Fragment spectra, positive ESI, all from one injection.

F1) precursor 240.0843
strong (>30%): 87.044 [C4H7O2+ (C5H8NNaO3 lost)] 158.081 [C7H12NO3+ (C2H3NaO2 lost)] 172.097 [C8H14NO3+ (CHNaO2 lost)]
medium (5-30%): 240.084 [precursor]
weak (<5%): 86.061 [C4H8NO+ (C5H7NaO4 lost)] 180.063 [C7H11NNaO3+ (C2H4O2 lost)]
Result: C9H15NNaO5+; most likely C9H15NO5 as [M+Na]+. No structure assigned. Likely class: Carboxylic acids and derivatives. Another ion of the same compound would help confirm this. It comes off at 5.1 min.

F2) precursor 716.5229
strong (>30%): 575.503 [C37H67O4+ (C2H8NO4P lost)]
medium (5-30%): 81.070 [C6H9+] 83.086 [C6H11+] 95.086 [C7H11+] 306.279 [C20H36NO+]
weak (<5%): 79.055 85.102 91.929 93.070 97.101 105.975 107.086 109.101 [C8H13+] 123.117 133.101 [C10H13+] 167.059 203.198 240.929 263.238 277.225 281.053 315.210 339.380 555.630 591.501
Result: [M+H]+ of PE 34:2, C39H74NO8P (rule-based lipid annotation). It comes off at 5.2 min.

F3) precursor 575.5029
strong (>30%): 81.070 [C6H9+] 95.086 [C7H11+] 575.504 [precursor]
medium (5-30%): 79.054 [C6H7+] 83.086 [C6H11+] 85.101 [C6H13+] 93.070 [C7H9+] 97.101 [C7H13+] 107.086 [C8H11+] 109.101 [C8H13+] 121.101 [C9H13+] 123.117 [C9H15+] 133.101 [C10H13+] 263.236 [C18H31O+]
weak (<5%): 82.031 91.054 [C7H7+] 91.926 105.070 [C8H9+] 119.085 [C9H11+] 137.133 [C10H17+] 147.116 [C11H15+] 149.132 [C11H17+] 161.133 [C12H17+] 224.042 239.237 [C16H31O+] 447.347 [C28H47O4+ (C9H20 lost)] 560.975
Result: Formula only (level 4): ion C37H67O4+; adduct uncertain. It comes off at 5.3 min.

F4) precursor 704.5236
strong (>30%): 575.504 [C37H67O4+ (CH8NO4P lost)]
medium (5-30%): 81.070 [C6H9+] 83.086 [C6H11+] 85.101 [C6H13+] 95.086 [C7H11+] 97.101 [C7H13+] 109.101 [C8H13+] 123.117 [C9H15+] 169.026 [C4H10O5P+]
weak (<5%): 79.054 93.070 121.101 137.133 239.238 263.237
Result: Composition C38H75NO8P+; not identified further. Likely class: Glycerophospholipids. It comes off at 5.3 min.

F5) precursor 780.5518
strong (>30%): 86.096 [C5H12N+] 146.982 [C2H5NaO4P+] 597.486 721.478 [C39H71NaO8P+ (C3H9N lost)] 780.551 [precursor]
medium (5-30%): 81.070 [C6H9+] 95.086 [C7H11+] 575.504
weak (<5%): 83.086 109.101 [C8H13+] 465.238
Result: C42H80NNaO8P+; most likely C42H80NO8P as [M+Na]+. No structure assigned. Likely class: Glycerophospholipids. It comes off at 5.4 min.

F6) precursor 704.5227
strong (>30%): 575.504 [C37H67O4+ (CH8NO4P lost)]
medium (5-30%): 81.070 [C6H9+] 83.086 [C6H11+] 95.085 [C7H11+] 109.101 [C8H13+] 123.117 [C9H15+] 169.026 [C4H10O5P+]
weak (<5%): 79.054 85.101 93.070
Result: Composition C38H75NO8P+; not identified further. Likely class: Glycerophospholipids. It comes off at 5.2 min.

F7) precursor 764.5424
strong (>30%): 575.504 [C37H67O4+ (C3H12NO6P lost)]
medium (5-30%): 81.070 [C6H9+] 95.085 [C7H11+] 109.101 [C8H13+]
weak (<5%): 79.055 83.086 [C6H11+] 85.101 93.070 123.117 [C9H15+] 263.240 313.273 337.273
Result: PG 34:2, C40H75O10P, [M+NH4]+; phosphatidylglycerol (or its isomer BMP) by its class-specific fragments. It comes off at 5.4 min.

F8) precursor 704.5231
strong (>30%): 575.504 [C37H67O4+ (CH8NO4P lost)]
medium (5-30%): 81.070 [C6H9+] 83.086 [C6H11+] 85.101 [C6H13+] 93.070 [C7H9+] 95.086 [C7H11+] 109.101 [C8H13+] 123.117 [C9H15+] 169.026 [C4H10O5P+]
weak (<5%): 79.054 [C6H7+] 97.101 [C7H13+] 107.085 121.101 133.101
Result: Composition C38H75NO8P+; not identified further. Likely class: Glycerophospholipids. It comes off at 5.4 min.

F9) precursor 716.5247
strong (>30%): 575.504 [C37H67O4+ (C2H8NO4P lost)]
medium (5-30%): 81.070 [C6H9+] 83.086 [C6H11+] 95.086 [C7H11+] 109.101 [C8H13+] 123.117 [C9H15+]
weak (<5%): 79.054 85.101 93.070 97.101 107.085 239.237 263.236 306.279
Result: Lipid: PE 34:2 (C39H74NO8P, [M+H]+). Only the total of carbons and double bonds is known. It comes off at 5.4 min.

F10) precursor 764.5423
strong (>30%): 575.503 [C37H67O4+ (C3H12NO6P lost)]
medium (5-30%): 81.070 [C6H9+] 95.085 [C7H11+] 109.101 [C8H13+]
weak (<5%): 79.054 83.086 91.927 97.101 123.117 [C9H15+] 135.116 137.133 148.022 187.856 245.228 313.273 475.055
Result: Lipid: PG 34:2 (C40H75O10P, [M+NH4]+). Sum composition; the individual chains are not resolved. It comes off at 5.1 min.

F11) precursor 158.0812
strong (>30%): 86.060 [C4H8NO+ (C3H4O2 lost)] 87.044 [C4H7O2+ (C3H5NO lost)] 158.081 [precursor]
medium (5-30%): 102.091 [C5H12NO+ (C2O2 lost)] 112.076 [C6H10NO+ (CH2O2 lost)]
weak (<5%): 98.096
Result: Composition C7H12NO3+; not identified further. It comes off at 5.3 min.

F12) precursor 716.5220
strong (>30%): 575.504 [C37H67O4+ (C2H8NO4P lost)]
medium (5-30%): 81.070 [C6H9+] 85.101 [C6H13+] 95.085 [C7H11+] 109.101 [C8H13+] 306.279 [C20H36NO+]
weak (<5%): 79.054 83.086 [C6H11+] 93.070 97.101 123.117 137.132 239.238 263.236 447.346 521.939
Result: Level 3: PE 34:2 | C39H74NO8P | [M+H]+. It comes off at 5.3 min.

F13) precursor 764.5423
strong (>30%): 575.504 [C37H67O4+ (C3H12NO6P lost)]
medium (5-30%): 81.070 [C6H9+] 95.086 [C7H11+] 109.101 [C8H13+] 123.117 [C9H15+]
weak (<5%): 83.086 85.101 91.928 121.101 235.146 308.780 332.705 415.682 454.317
Result: Lipid: PG 34:2 (C40H75O10P, [M+NH4]+). It comes off at 5.2 min.

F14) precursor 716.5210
strong (>30%): 575.504 [C37H67O4+ (C2H8NO4P lost)]
medium (5-30%): 81.070 [C6H9+] 95.086 [C7H11+] 109.101 [C8H13+] 123.116 [C9H15+]
weak (<5%): 93.070 107.084 115.941 141.032 218.171 289.199 306.277 337.270 395.927
Result: phosphatidylethanolamine; PE 34:2; C39H74NO8P; [M+H]+. It comes off at 5.1 min.

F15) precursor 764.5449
strong (>30%): 575.504 [C37H67O4+ (C3H12NO6P lost)]
medium (5-30%): 81.070 [C6H9+] 95.086 [C7H11+] 109.101 [C8H13+]
weak (<5%): 83.085 85.101 [C6H13+] 93.070 123.117 133.101 389.897
Result: phosphatidylglycerol (or its isomer BMP); PG 34:2; C40H75O10P; [M+NH4]+. It comes off at 5.2 min.

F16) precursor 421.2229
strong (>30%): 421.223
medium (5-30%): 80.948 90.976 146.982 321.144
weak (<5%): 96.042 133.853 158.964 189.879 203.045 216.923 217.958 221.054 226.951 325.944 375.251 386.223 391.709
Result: Unknown. It comes off at 5.3 min.

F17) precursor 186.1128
strong (>30%): 87.044 [C4H7O2+ (C5H9NO lost)] 101.060 [C5H9O2+ (C4H7NO lost)] 186.113 [precursor]
medium (5-30%): 116.107 [C6H14NO+ (C3H2O2 lost)]
weak (<5%): 168.992
Result: C9H16NO3+; most likely C9H15NO3 as [M+H]+. No structure assigned. It comes off at 5.1 min.

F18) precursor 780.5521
strong (>30%): 86.097 [C5H12N+] 146.982 [C2H5NaO4P+] 597.485 780.554 [precursor]
medium (5-30%): 81.070 [C6H9+] 95.086 [C7H11+] 575.501 721.477 [C39H71NaO8P+ (C3H9N lost)]
weak (<5%): 91.926 93.070 109.101 118.990 246.027 475.360 519.931
Result: C42H80NNaO8P+; most likely C42H80NO8P as [M+Na]+. No structure assigned. Likely class: Glycerophospholipids. It comes off at 5.2 min.

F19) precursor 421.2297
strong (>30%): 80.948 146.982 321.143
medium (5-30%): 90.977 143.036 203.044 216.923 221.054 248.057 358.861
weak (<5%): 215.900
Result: No confident match or formula. It comes off at 5.3 min.

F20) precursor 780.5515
strong (>30%): 86.096 [C5H12N+] 146.982 [C2H5NaO4P+] 597.485 721.477 [C39H71NaO8P+ (C3H9N lost)] 780.551 [precursor]
medium (5-30%): 81.070 [C6H9+] 95.086 [C7H11+] 575.505 [C37H67O4+]
weak (<5%): 83.086 109.101 184.073
Result: C42H80NNaO8P+; most likely C42H80NO8P as [M+Na]+. No structure assigned. Likely class: Glycerophospholipids. It comes off at 5.3 min.

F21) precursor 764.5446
strong (>30%): 575.504 [C37H67O4+ (C3H12NO6P lost)]
medium (5-30%): 81.070 [C6H9+] 83.086 [C6H11+] 95.086 [C7H11+] 109.101 [C8H13+]
weak (<5%): 85.101 93.070 97.101 105.070 119.085 123.117
Result: Level 3: PG 34:2 | C40H75O10P | [M+NH4]+. It comes off at 5.3 min.

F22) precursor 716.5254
strong (>30%): 575.503 [C37H67O4+ (C2H8NO4P lost)]
medium (5-30%): 81.070 [C6H9+] 95.086 [C7H11+] 109.101 [C8H13+]
weak (<5%): 83.085 [C6H11+] 85.102 [C6H13+] 86.068 93.070 [C7H9+] 101.060 123.117 [C9H15+] 373.953 392.406 575.414
Result: phosphatidylethanolamine; PE 34:2; C39H74NO8P; [M+H]+. Sum composition; the individual chains are not resolved. It comes off at 5.2 min.

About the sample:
Mass spectrometer: Q-Exactive
Study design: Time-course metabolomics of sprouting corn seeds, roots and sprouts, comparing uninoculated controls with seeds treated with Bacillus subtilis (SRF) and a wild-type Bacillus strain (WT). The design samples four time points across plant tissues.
Run type: blank
Study: Corn Time Laps II
Keywords: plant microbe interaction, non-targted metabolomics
